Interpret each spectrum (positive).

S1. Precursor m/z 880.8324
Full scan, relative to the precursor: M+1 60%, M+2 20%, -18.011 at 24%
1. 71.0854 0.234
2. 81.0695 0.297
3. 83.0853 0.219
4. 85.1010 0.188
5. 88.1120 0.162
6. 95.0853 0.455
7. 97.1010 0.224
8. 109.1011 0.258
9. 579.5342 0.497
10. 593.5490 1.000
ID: Ion formula C55H110NO6+; adduct and structure open. Likely class: Glycerolipids. (p = 1.00). Eluted at 27.5 min. Collision energy 30.
Peak formulas, by exact mass: 71.0854 = C5H11+; 81.0695 = C6H9+; 83.0853 = C6H11+; 85.1010 = C6H13+; 95.0853 = C7H11+; 97.1010 = C7H13+; 109.1011 = C8H13+; 579.5342 = C37H71O4+; 593.5490 = C38H73O4+

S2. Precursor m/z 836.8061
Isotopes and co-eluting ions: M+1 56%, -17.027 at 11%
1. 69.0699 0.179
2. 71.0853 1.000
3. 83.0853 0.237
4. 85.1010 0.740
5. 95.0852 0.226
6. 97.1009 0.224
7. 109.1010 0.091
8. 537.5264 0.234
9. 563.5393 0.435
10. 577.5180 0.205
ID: Likely formula C53H102O5 ([M+NH4]+, ion C53H106NO5+). Likely class: Glycerolipids. (p = 0.99). Eluted at 27.6 min. Collision energy 30.
Peak formulas, by exact mass: 69.0699 = C5H9+; 71.0853 = C5H11+; 83.0853 = C6H11+; 85.1010 = C6H13+; 95.0852 = C7H11+; 97.1009 = C7H13+; 109.1010 = C8H13+; 563.5393 = C37H71O3+

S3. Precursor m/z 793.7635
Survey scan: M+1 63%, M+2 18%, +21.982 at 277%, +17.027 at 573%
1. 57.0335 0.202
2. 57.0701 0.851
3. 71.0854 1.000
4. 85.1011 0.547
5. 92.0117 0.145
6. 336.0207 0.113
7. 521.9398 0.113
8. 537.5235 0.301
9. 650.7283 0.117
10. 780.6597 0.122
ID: Likely formula C51H100O5 ([M+H]+, ion C51H101O5+). Likely class: Glycerolipids. (p = 0.91). Eluted at 27.6 min. Collision energy 30.
Peak formulas, by exact mass: 57.0335 = C3H5O+; 57.0701 = C4H9+; 71.0854 = C5H11+; 85.1011 = C6H13+; 537.5235 = C35H69O3+

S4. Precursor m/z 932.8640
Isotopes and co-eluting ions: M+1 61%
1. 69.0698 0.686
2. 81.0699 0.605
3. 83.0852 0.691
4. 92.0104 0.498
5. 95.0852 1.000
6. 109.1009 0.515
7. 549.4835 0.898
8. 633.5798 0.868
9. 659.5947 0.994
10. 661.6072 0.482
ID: Level 3: TG 56:2 | C59H110O6 | [M+NH4]+. Eluted at 27.7 min. Collision energy 30.
Peak formulas, by exact mass: 69.0698 = C5H9+; 81.0699 = C6H9+; 83.0852 = C6H11+; 95.0852 = C7H11+; 109.1009 = C8H13+; 633.5798 = C41H77O4+; 659.5947 = C43H79O4+

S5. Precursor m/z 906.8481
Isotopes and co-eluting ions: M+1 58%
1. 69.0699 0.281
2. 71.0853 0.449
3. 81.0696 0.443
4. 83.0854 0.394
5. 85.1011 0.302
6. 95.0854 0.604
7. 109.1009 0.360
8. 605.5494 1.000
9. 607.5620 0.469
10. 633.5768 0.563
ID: Ion formula C57H112NO6+; adduct and structure open. Likely class: Glycerolipids. (p = 1.00). Eluted at 27.8 min. Collision energy 30.
Peak formulas, by exact mass: 69.0699 = C5H9+; 71.0853 = C5H11+; 81.0696 = C6H9+; 83.0854 = C6H11+; 85.1011 = C6H13+; 95.0854 = C7H11+; 109.1009 = C8H13+; 605.5494 = C39H73O4+

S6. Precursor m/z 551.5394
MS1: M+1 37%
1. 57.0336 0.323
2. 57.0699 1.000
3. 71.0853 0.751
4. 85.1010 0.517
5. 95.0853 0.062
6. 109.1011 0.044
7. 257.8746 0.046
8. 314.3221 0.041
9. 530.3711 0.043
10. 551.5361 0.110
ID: C36H71O3+ fits the precursor and fragments; [M+H]+ of C36H70O3. Structure not assigned. Eluted at 27.8 min. Collision energy 30.
Peak formulas, by exact mass: 57.0336 = C3H5O+; 57.0699 = C4H9+; 71.0853 = C5H11+; 85.1010 = C6H13+; 95.0853 = C7H11+; 109.1011 = C8H13+; 551.5361 = C36H71O3+ (precursor)

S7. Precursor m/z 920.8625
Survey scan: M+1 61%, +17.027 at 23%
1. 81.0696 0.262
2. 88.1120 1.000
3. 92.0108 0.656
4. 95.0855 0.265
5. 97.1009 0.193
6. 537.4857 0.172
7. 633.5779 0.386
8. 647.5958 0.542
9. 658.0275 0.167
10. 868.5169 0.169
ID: Ion formula C58H114NO6+; adduct and structure open. Likely class: Glycerolipids. (p = 0.98). Eluted at 27.9 min. Collision energy 30.
Peak formulas, by exact mass: 81.0696 = C6H9+; 95.0855 = C7H11+; 97.1009 = C7H13+; 537.4857 = C34H65O4+; 647.5958 = C42H79O4+

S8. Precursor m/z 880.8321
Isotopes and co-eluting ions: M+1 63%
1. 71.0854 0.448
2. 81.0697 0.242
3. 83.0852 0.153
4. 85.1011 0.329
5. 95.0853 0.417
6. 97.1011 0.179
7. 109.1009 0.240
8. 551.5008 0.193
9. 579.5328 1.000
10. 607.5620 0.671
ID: triacylglycerol; TG 52:0; C55H106O6; [M+NH4]+. Eluted at 27.9 min. Collision energy 30.
Peak formulas, by exact mass: 71.0854 = C5H11+; 81.0697 = C6H9+; 83.0852 = C6H11+; 85.1011 = C6H13+; 95.0853 = C7H11+; 97.1011 = C7H13+; 109.1009 = C8H13+; 551.5008 = C35H67O4+; 579.5328 = C37H71O4+

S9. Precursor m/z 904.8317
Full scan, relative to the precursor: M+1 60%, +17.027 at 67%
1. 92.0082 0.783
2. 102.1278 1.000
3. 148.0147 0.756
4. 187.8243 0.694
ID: Ion formula C57H110NO6+; adduct and structure open. (p = 0.97). Eluted at 28.2 min. Collision energy 30.

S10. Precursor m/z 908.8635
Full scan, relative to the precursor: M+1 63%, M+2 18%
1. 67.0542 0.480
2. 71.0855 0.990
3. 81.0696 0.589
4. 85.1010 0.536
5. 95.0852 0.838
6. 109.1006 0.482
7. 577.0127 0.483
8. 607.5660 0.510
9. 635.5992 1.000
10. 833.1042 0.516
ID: Lipid: TG 54:0 (C57H110O6, [M+NH4]+). Eluted at 28.9 min. Collision energy 30.
Peak formulas, by exact mass: 67.0542 = C5H7+; 71.0855 = C5H11+; 81.0696 = C6H9+; 85.1010 = C6H13+; 95.0852 = C7H11+; 109.1006 = C8H13+; 607.5660 = C39H75O4+

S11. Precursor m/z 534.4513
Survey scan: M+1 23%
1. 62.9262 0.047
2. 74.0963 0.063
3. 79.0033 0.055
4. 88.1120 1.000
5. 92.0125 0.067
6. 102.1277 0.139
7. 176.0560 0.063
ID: Level 4: C33H60NO4+. Eluted at 29.3 min. Collision energy 30.
Peak formulas, by exact mass: 74.0963 = C4H12N+; 79.0033 = CH3O4+; 88.1120 = C5H14N+; 102.1277 = C6H16N+

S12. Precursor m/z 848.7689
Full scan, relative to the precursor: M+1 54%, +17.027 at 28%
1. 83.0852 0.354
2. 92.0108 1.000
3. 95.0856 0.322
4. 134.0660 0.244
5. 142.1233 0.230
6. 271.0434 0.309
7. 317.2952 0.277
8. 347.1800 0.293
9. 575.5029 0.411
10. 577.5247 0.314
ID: Ion formula C53H102NO6+; adduct and structure open. Likely class: Glycerolipids. (p = 0.91). Eluted at 30.9 min. Collision energy 30.
Peak formulas, by exact mass: 83.0852 = C6H11+; 95.0856 = C7H11+; 575.5029 = C37H67O4+

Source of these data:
Species: Mus musculus
Mass spectrometer: Thermo Q Exactive Orbitrap
Strain: 3T3-L1
Time: 96 h
Treatment: branched-chain fatty acid mix (iso-FA 16:0, iso-FA 17:0, anteiso-FA 17:0)
Genotype: wild type
Dose: 100 uM
Material: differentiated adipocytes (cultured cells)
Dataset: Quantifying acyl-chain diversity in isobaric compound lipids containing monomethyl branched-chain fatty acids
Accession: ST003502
